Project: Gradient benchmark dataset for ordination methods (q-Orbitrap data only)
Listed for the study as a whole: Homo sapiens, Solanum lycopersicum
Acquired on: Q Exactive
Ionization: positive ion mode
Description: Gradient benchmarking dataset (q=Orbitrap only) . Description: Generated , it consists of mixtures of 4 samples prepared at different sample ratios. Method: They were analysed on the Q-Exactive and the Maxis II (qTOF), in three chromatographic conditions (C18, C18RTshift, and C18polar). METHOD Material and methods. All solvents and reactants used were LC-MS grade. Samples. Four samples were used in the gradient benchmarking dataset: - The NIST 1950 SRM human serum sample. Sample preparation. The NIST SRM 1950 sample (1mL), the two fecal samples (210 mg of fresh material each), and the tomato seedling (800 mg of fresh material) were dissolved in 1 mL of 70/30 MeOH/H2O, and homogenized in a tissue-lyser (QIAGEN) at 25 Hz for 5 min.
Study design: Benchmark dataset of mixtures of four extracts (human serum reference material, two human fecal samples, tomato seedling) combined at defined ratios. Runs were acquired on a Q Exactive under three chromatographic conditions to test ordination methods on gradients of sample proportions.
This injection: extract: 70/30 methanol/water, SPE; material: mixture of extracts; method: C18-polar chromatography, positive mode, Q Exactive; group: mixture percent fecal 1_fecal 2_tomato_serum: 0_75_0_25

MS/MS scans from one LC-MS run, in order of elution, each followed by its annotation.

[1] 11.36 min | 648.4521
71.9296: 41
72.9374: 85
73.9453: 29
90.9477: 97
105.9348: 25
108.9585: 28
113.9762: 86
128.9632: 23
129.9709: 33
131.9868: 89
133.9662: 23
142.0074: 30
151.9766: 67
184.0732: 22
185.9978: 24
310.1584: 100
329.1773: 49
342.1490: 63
No confident match or formula.

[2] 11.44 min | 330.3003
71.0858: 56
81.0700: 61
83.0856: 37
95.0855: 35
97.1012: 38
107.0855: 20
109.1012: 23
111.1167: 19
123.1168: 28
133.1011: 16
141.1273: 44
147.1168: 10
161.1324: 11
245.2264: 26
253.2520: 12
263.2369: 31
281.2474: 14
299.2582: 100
The ion is C19H40NO3+.

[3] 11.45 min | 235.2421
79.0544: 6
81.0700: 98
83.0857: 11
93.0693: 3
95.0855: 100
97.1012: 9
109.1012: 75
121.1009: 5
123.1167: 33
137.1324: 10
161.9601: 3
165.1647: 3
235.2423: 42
The ion is C17H31+.
Candidates, with the chance of each: heptadeca-8,10-dien-7-ol, CCCCCCC=CC=CC(O)CCCCCC as [M+H-H2O]+ (7%); heptadeca-9,11-dien-8-ol, CCCCCC=CC=CC(O)CCCCCCC as [M+H-H2O]+ (7%); heptadeca-7,9-dien-6-ol, CCCCCCCC=CC=CC(O)CCCCC as [M+H-H2O]+ (7%); 3Z,6Z,9Z-Heptadecatriene, CCC=CCC=CCC=CCCCCCCC as [M+H]+ (7%); other (72%)

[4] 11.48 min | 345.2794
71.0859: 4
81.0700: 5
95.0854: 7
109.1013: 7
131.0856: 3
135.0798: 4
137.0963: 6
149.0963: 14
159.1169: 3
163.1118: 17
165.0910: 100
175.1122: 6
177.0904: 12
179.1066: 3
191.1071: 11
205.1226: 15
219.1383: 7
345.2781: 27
Best ion formula, uncertain: C23H37O2+.

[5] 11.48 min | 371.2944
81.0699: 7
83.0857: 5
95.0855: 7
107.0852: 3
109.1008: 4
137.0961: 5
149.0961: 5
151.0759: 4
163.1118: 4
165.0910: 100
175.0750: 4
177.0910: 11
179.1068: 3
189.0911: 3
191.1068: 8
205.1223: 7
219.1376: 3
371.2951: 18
The ion is C25H39O2+.

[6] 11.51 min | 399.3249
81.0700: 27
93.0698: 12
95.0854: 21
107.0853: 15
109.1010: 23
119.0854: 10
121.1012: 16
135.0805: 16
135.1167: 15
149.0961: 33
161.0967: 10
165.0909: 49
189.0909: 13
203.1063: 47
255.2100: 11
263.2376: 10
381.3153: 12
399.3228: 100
Unassigned.

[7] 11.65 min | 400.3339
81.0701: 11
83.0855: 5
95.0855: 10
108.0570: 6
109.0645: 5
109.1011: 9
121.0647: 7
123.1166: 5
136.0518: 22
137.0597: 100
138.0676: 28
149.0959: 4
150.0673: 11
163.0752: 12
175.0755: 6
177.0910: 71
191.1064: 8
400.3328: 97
Level 4: C27H44O2+.

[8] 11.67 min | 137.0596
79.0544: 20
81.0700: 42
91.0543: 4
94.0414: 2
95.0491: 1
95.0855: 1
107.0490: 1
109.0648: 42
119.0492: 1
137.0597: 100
The ion is C8H9O2+.

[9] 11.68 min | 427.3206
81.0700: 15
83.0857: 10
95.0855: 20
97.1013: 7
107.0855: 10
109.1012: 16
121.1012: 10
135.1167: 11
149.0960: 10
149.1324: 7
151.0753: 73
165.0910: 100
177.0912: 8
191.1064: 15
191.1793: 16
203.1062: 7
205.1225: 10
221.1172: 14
The ion is C28H43O3+. Likely class: Prenol lipids.

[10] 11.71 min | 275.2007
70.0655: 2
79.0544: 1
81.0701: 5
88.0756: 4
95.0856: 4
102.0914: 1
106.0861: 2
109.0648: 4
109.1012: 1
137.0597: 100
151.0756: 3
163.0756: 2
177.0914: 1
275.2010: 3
The ion is C18H27O2+.

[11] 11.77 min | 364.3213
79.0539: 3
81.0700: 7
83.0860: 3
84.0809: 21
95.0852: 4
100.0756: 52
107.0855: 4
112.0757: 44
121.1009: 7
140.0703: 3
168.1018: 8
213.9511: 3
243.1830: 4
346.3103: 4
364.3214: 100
The ion is C23H42NO2+.

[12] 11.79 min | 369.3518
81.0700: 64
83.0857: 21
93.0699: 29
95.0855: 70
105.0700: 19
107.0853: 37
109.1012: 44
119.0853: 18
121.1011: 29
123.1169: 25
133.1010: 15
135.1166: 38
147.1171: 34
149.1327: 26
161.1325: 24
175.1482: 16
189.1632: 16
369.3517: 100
The ion is C27H45+. Likely class: Steroids and steroid derivatives.

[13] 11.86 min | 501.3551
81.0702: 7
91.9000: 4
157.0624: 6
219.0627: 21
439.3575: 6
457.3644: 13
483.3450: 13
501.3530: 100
Ion C29H50NaO5+, likely [M+Na]+ of C29H50O5; structure open.

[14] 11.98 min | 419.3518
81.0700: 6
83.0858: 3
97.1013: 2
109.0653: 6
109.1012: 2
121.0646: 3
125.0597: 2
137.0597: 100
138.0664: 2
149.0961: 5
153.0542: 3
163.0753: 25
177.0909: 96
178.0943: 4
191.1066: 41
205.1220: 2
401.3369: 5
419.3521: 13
The ion is C27H47O3+. Likely class: Prenol lipids.

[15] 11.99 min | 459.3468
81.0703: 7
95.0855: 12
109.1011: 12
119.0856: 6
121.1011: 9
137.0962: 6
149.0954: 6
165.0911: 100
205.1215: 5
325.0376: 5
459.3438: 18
The ion is C29H47O4+.

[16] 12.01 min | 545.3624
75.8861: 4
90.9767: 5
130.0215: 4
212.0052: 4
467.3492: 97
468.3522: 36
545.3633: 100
Unassigned.

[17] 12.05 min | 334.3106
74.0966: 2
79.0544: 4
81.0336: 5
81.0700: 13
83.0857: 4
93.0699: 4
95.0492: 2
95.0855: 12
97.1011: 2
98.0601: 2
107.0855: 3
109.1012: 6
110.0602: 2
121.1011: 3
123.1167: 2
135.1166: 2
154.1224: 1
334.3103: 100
The ion is C22H40NO+.

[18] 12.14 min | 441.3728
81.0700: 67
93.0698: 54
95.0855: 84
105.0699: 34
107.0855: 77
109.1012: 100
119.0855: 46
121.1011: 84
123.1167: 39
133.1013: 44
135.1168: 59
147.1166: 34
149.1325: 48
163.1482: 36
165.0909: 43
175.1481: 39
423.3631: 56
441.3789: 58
C30H52O4, seen as [M+H-2H2O]+. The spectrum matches Protopanaxatriol, C(C)(O)(CCC=C(C)C)C1CCC2(C)C1C(O)CC1C3(C)CCC(O)C(C)(C)C3C(O)CC12C (MSI level 2). Compound class: Prenol lipids.

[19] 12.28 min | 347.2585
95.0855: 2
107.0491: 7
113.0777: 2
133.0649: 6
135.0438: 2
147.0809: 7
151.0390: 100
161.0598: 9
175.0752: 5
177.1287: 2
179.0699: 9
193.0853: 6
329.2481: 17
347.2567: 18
Ion C22H35O3+, likely [M+H]+ of C22H34O3; structure open. Likely class: Benzene and substituted derivatives.
Candidates for C22H34O3 [M+H]+, with the chance of each: Ginkgolic acid, CCCCCCC=CCCCCCCCc1cccc(O)c1C(=O)O (30%); other (70%)

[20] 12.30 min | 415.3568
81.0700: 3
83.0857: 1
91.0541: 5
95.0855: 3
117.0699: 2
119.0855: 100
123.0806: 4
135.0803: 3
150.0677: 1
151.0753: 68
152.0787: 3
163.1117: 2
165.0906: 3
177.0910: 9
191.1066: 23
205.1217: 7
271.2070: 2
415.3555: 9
The ion is C28H47O2+.

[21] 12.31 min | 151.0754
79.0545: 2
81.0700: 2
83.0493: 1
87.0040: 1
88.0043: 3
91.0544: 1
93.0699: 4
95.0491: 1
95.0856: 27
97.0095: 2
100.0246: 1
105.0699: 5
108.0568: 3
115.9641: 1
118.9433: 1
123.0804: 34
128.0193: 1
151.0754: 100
The ion is C9H11O2+.

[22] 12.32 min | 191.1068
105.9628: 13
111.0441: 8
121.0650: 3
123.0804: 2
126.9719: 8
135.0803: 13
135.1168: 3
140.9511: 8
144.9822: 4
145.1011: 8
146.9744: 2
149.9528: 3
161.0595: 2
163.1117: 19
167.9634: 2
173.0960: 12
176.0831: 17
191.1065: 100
The ion is C12H15O2+.

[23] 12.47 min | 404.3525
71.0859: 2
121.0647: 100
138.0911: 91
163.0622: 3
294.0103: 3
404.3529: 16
Ion C26H46NO2+, likely [M+H]+ of C26H45NO2; structure open.

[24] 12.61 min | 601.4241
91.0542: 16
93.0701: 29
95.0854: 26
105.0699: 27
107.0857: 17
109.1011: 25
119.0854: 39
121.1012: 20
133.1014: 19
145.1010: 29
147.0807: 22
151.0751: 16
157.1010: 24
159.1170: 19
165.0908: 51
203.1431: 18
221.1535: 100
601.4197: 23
The ion is C40H57O4+.

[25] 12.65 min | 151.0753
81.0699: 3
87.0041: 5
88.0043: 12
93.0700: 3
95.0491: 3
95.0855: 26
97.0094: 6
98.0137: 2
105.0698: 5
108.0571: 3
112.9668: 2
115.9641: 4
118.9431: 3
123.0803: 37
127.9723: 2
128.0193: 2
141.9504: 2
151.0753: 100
The ion is C9H11O2+.

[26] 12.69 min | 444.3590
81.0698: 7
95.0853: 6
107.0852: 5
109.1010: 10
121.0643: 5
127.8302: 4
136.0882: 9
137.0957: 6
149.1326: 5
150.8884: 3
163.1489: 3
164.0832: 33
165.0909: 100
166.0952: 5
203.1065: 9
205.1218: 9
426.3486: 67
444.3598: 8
C27H46N3O2+ fits the precursor and fragments; [M+H]+ of C27H45N3O2. Structure not assigned.

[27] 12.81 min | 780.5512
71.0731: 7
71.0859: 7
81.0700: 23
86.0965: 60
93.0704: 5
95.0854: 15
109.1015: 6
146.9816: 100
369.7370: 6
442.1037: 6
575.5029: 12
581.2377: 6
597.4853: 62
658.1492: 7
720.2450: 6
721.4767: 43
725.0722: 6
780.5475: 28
Ion C42H80NNaO8P+, likely [M+Na]+ of C42H80NO8P; structure open. Likely class: Glycerophospholipids.

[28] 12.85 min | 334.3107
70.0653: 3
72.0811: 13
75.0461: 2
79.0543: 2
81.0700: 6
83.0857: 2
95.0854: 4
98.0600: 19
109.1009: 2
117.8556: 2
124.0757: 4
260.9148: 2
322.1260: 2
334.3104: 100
The ion is C22H40NO+. Likely class: Pyrrolidines.

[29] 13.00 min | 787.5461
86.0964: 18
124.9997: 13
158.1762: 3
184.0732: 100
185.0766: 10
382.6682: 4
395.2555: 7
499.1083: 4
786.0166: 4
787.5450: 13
Not annotated.
